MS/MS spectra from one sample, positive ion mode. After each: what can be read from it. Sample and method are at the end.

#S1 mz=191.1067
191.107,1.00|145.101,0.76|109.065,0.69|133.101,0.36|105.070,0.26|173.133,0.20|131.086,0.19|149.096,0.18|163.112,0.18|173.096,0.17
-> The ion is C12H15O2+. tR 6.2 min.
Annotated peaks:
105.070 C8H9+ loss of C4H6O2
109.065 C7H9O+ loss of C5H6O
131.086 C10H11+ loss of C2H4O2
133.101 C10H13+ loss of C2H2O2
145.101 C11H13+ loss of CH2O2
149.096 C10H13O+ loss of C2H2O
163.112 C11H15O+ loss of CO
173.096 C12H13O+ loss of H2O
191.107 C12H15O2+ (precursor)

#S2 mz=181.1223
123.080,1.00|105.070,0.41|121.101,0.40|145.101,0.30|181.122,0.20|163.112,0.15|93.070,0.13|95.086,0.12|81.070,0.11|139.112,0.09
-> The ion is C11H17O2+. tR 6.3 min.
Annotated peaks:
81.070 C6H9+ loss of C5H8O2
93.070 C7H9+ loss of C4H8O2
95.086 C7H11+ loss of C4H6O2
105.070 C8H9+ loss of C3H8O2
139.112 C9H15O+ loss of C2H2O
145.101 C11H13+ loss of 2 H2O
163.112 C11H15O+ loss of H2O
181.122 C11H17O2+ (precursor)

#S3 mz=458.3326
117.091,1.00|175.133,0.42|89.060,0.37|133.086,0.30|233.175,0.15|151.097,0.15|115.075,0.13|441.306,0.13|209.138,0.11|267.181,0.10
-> Likely formula C21H44O9 ([M+NH4]+, ion C21H48NO9+). tR 6.1 min.
Annotated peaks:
89.060 C4H9O2+
115.075 C6H11O2+
117.091 C6H13O2+
133.086 C6H13O3+
151.097 C6H15O4+
175.133 C9H19O3+
209.138 C9H21O5+
233.175 C12H25O4+
267.181 C12H27O6+ loss of C9H21NO3
441.306 C21H45O9+ loss of NH3
Chance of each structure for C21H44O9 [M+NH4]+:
CC(CO)OCC(C)OCC(C)OCC(C)OCC(C)OCCOCCOCCO (in silico) (4%)
CC(CO)OCC(C)OCC(C)OCC(C)OCC(C)OCC(C)OCC(O)CO (3%)
OCCCOCCCOCCCOCCCOCCCOCCCOCC(O)CO (in silico) (3%)
something else (90%)

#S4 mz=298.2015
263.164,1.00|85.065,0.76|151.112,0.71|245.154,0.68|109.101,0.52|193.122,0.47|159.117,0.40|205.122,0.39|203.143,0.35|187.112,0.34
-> The ion is C16H28NO4+. tR 6.0 min.
Annotated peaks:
85.065 C5H9O+
109.101 C8H13+ loss of C8H15NO4
151.112 C10H15O+ loss of C6H13NO3
159.117 C12H15+ loss of C4H13NO4
187.112 C13H15O+ loss of C3H13NO3
193.122 C12H17O2+ loss of C4H11NO2
203.143 C14H19O+ loss of C2H9NO3
205.122 C13H17O2+ loss of C3H11NO2
245.154 C16H21O2+ loss of 2 H2O + NH3
263.164 C16H23O3+ loss of H2O + NH3

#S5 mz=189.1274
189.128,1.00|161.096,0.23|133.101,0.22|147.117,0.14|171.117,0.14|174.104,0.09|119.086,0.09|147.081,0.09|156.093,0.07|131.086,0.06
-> The ion is C13H17O+. tR 6.4 min.
Annotated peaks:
119.086 C9H11+ loss of C4H6O
131.086 C10H11+ loss of C3H6O
133.101 C10H13+ loss of C3H4O
147.081 C10H11O+ loss of C3H6
147.117 C11H15+ loss of C2H2O
156.093 C12H12+•
161.096 C11H13O+ loss of C2H4
171.117 C13H15+ loss of H2O
174.104 C12H14O+•
189.128 C13H17O+ (precursor)

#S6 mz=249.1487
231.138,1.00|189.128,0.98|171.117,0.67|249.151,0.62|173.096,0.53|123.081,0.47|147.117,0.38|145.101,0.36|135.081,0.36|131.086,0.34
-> Not annotated. tR 6.1 min.

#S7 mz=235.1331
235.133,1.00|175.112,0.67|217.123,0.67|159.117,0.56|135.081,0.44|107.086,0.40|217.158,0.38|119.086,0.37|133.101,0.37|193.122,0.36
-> The ion is C14H19O3+. tR 6.2 min.
Annotated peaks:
107.086 C8H11+ loss of C6H8O3
119.086 C9H11+ loss of C5H8O3
133.101 C10H13+ loss of C4H6O3
135.081 C9H11O+ loss of C5H8O2
159.117 C12H15+ loss of C2H4O3
175.112 C12H15O+ loss of C2H4O2
193.122 C12H17O2+ loss of C2H2O
217.123 C14H17O2+ loss of H2O
235.133 C14H19O3+ (precursor)

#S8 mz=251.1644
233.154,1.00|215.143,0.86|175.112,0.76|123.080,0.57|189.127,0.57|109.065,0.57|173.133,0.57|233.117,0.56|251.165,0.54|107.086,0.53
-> Likely formula C15H22O3 ([M+H]+, ion C15H23O3+). tR 6.0 min.
Annotated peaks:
107.086 C8H11+ loss of C7H12O3
109.065 C7H9O+ loss of C8H14O2
173.133 C13H17+ loss of C2H6O3
175.112 C12H15O+ loss of C3H8O2
189.127 C13H17O+ loss of C2H6O2
215.143 C15H19O+ loss of 2 H2O
233.154 C15H21O2+ loss of H2O
251.165 C15H23O3+ (precursor)

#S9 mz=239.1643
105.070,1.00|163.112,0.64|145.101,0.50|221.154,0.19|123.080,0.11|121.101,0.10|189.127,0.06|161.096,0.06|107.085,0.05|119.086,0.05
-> The ion is C14H23O3+. tR 6.1 min.
Annotated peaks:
105.070 C8H9+ loss of C6H14O3
107.085 C8H11+ loss of C6H12O3
119.086 C9H11+ loss of C5H12O3
145.101 C11H13+ loss of C3H10O3
161.096 C11H13O+ loss of C3H10O2
163.112 C11H15O+ loss of C3H8O2
189.127 C13H17O+ loss of CH6O2
221.154 C14H21O2+ loss of H2O

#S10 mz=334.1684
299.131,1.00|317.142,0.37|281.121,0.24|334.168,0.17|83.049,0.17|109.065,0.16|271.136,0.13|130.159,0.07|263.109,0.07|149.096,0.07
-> Likely formula C15H24O5S ([M+NH4]+, ion C15H28NO5S+). tR 6.3 min.
Annotated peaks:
83.049 C5H7O+
109.065 C7H9O+
149.096 C10H13O+ loss of C5H15NO4S
271.136 C14H23O3S+ loss of CH5NO2
281.121 C15H21O3S+ loss of 2 H2O + NH3
299.131 C15H23O4S+ loss of H2O + NH3
317.142 C15H25O5S+ loss of NH3
334.168 C15H28NO5S+ (precursor)

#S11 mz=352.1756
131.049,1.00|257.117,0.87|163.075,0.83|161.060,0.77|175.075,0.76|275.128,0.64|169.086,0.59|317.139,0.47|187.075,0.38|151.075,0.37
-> The ion is C18H26NO6+. tR 6.1 min.
Annotated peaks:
131.049 C9H7O+
151.075 C9H11O2+
161.060 C10H9O2+ loss of C8H17NO4
163.075 C10H11O2+ loss of C8H15NO4
169.086 C9H13O3+ loss of C9H13NO3
175.075 C11H11O2+ loss of C7H15NO4
187.075 C12H11O2+ loss of C6H15NO4
257.117 C16H17O3+ loss of C2H9NO3
275.128 C16H19O4+ loss of C2H7NO2
317.139 C18H21O5+ loss of H2O + NH3

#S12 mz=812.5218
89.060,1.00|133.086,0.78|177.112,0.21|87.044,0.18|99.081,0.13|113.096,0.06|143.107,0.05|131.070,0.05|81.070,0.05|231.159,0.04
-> Likely formula C36H74O18 ([M+NH4]+, ion C36H78NO18+). tR 6.0 min.
Annotated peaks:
81.070 C6H9+
87.044 C4H7O2+
89.060 C4H9O2+
99.081 C6H11O+
113.096 C7H13O+
131.070 C6H11O3+
133.086 C6H13O3+
143.107 C8H15O2+
177.112 C8H17O4+
Chance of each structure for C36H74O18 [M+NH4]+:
CCC(COCCOCCOCCOCCOCCO)(COCCOCCOCCOCCOCCO)COCCOCCOCCOCCOCCO (30%)
CCC(COCCOCCOCCOCCO)(COCCOCCOCCOCCO)COCCOCCOCCOCCOCCOCCOCCO (in silico) (5%)
CCC(CO)(COCCOCCOCCOCCOCCOCCOCCO)COCCOCCOCCOCCOCCOCCOCCOCCO (in silico) (4%)
something else (61%)

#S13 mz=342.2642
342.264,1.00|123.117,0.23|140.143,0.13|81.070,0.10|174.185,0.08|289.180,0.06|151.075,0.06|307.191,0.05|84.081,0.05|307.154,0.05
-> The ion is C19H36NO4+. tR 6.2 min.
Annotated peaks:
81.070 C6H9+
84.081 C5H10N+
123.117 C9H15+
140.143 C9H18N+
151.075 C9H11O2+ loss of C10H25NO2
174.185 C10H24NO+ loss of C9H12O3
342.264 C19H36NO4+ (precursor)

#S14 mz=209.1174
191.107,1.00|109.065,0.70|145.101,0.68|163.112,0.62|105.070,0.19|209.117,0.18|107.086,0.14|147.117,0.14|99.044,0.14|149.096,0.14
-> Level 3: related to the [M+H]+ ion of a known compound, CC(C(=O)O)=C1CCC2(C)CCC(=O)C(C)C2C1=O, with -C3H4O (-56.0262 Da). Likely C12H16O3, observed as [M+H]+. The formula is firmer than the structure. tR 6.1 min.
Annotated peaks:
105.070 C8H9+ loss of C4H8O3
107.086 C8H11+ loss of C4H6O3
109.065 C7H9O+ loss of C5H8O2
145.101 C11H13+ loss of CH2O2 + H2O
147.117 C11H15+ loss of CH2O3
149.096 C10H13O+ loss of C2H4O2
163.112 C11H15O+ loss of CH2O2
191.107 C12H15O2+ loss of H2O
209.117 C12H17O3+ (precursor)

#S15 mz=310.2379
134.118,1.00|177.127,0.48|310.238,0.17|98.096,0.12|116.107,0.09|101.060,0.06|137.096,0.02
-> Likely formula C18H31NO3 ([M+H]+, ion C18H32NO3+). Class: Benzene and substituted derivatives. tR 6.2 min.
Annotated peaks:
98.096 C6H12N+
101.060 C5H9O2+
116.107 C6H14NO+ loss of C12H18O2
134.118 C6H16NO2+ loss of C12H16O
177.127 C12H17O+ loss of C6H15NO2
310.238 C18H32NO3+ (precursor)

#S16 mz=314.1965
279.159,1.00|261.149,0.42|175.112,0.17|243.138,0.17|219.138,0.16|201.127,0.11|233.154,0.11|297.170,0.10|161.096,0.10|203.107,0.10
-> Likely formula C16H24O5 ([M+NH4]+, ion C16H28NO5+). tR 6.0 min.
Annotated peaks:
161.096 C11H13O+ loss of C5H15NO4
201.127 C14H17O+ loss of C2H11NO4
203.107 C13H15O2+ loss of C3H13NO3
219.138 C14H19O2+ loss of C2H9NO3
233.154 C15H21O2+ loss of CH7NO3
243.138 C16H19O2+ loss of H9NO3
261.149 C16H21O3+ loss of 2 H2O + NH3
279.159 C16H23O4+ loss of H2O + NH3
297.170 C16H25O5+ loss of NH3

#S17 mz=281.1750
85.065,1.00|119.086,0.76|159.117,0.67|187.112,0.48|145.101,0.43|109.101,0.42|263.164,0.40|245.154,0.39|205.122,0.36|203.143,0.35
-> The ion is C16H25O4+. tR 6.0 min.
Annotated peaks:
85.065 C5H9O+ loss of C11H16O3
109.101 C8H13+ loss of C8H12O4
119.086 C9H11+ loss of C7H14O4
145.101 C11H13+ loss of C5H12O4
159.117 C12H15+ loss of C4H10O4
187.112 C13H15O+ loss of C3H10O3
203.143 C14H19O+ loss of C2H6O3
205.122 C13H17O2+ loss of C3H8O2
245.154 C16H21O2+ loss of 2 H2O
263.164 C16H23O3+ loss of H2O

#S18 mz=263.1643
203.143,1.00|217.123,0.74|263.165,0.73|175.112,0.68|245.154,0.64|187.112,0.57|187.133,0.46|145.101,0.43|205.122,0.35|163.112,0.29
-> The ion is C16H23O3+. tR 6.4 min.
Annotated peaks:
145.101 C11H13+ loss of C5H10O3
163.112 C11H15O+ loss of C5H8O2
175.112 C12H15O+ loss of C4H8O2
187.112 C13H15O+ loss of C3H8O2
187.133 C10H19O3+ loss of C6H4
203.143 C14H19O+ loss of C2H4O2
205.122 C13H17O2+ loss of C3H6O
217.123 C14H17O2+ loss of C2H6O
245.154 C16H21O2+ loss of H2O
263.165 C16H23O3+ (precursor)

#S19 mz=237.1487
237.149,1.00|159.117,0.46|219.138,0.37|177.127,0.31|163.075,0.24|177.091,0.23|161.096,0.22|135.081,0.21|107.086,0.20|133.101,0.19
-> Likely formula C14H20O3 ([M+H]+, ion C14H21O3+). tR 6.2 min.
Annotated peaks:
107.086 C8H11+ loss of C6H10O3
133.101 C10H13+ loss of C4H8O3
135.081 C9H11O+ loss of C5H10O2
159.117 C12H15+ loss of C2H6O3
161.096 C11H13O+ loss of C3H8O2
163.075 C10H11O2+ loss of C4H10O
177.091 C11H13O2+ loss of C3H8O
177.127 C12H17O+ loss of C2H4O2
219.138 C14H19O2+ loss of H2O
237.149 C14H21O3+ (precursor)

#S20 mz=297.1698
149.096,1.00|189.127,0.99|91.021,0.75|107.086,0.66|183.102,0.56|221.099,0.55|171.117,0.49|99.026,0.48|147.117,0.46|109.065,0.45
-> The ion is C16H25O5+. tR 6.0 min.
Annotated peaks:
107.086 C8H11+ loss of C8H14O5
109.065 C7H9O+ loss of C9H16O4
147.117 C11H15+ loss of C5H10O5
149.096 C10H13O+ loss of C6H12O4
171.117 C13H15+ loss of C3H10O5
183.102 C10H15O3+ loss of C6H10O2
189.127 C13H17O+ loss of C3H8O4

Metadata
Source given for the study: environmental samples
Mass spectrometer: Q Exactive
Study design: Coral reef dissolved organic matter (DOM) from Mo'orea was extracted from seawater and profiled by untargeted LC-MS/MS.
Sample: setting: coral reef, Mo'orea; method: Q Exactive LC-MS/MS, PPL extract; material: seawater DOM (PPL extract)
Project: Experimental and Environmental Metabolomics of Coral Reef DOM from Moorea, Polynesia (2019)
